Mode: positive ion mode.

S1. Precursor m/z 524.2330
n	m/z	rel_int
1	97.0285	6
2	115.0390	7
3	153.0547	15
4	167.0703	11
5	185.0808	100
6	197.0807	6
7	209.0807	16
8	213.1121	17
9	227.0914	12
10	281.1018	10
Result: Likely formula C22H34O13 ([M+NH4]+, ion C22H38NO13+). tR 1.6 min.
Peak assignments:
97.0285: C5H5O2+
115.0390: C5H7O3+
153.0547: C8H9O3+
167.0703: C9H11O3+
185.0808: C9H13O4+
197.0807: C10H13O4+
209.0807: C11H13O4+
213.1121: C11H17O4+
227.0914: C11H15O5+
281.1018: C14H17O6+

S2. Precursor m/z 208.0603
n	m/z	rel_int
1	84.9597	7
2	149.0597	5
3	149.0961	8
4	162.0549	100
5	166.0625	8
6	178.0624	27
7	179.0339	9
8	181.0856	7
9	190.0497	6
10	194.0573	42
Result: Likely formula C10H9NO4 ([M+H]+, ion C10H10NO4+). tR 1.6 min.
Peak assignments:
149.0597: C9H9O2+
162.0549: C9H8NO2+
179.0339: C9H7O4+
190.0497: C10H8NO3+

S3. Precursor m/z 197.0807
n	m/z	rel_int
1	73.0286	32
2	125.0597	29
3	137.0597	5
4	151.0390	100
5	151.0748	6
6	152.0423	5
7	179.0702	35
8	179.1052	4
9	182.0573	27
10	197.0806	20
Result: Composition C10H13O4+; not identified further. Likely class: Organooxygen compounds. tR 1.6 min.
Peak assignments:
73.0286: C3H5O2+
125.0597: C7H9O2+
137.0597: C8H9O2+
151.0390: C8H7O3+
151.0748: C9H11O2+
179.0702: C10H11O3+
182.0573: C9H10O4+•
197.0806: precursor

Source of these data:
Source given for the study: environmental samples
MS platform: Q Exactive
Preparation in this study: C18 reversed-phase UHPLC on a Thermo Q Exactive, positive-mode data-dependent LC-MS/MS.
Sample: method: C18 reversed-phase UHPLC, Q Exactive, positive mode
Study: EMP 500 Metabolomics
Tags: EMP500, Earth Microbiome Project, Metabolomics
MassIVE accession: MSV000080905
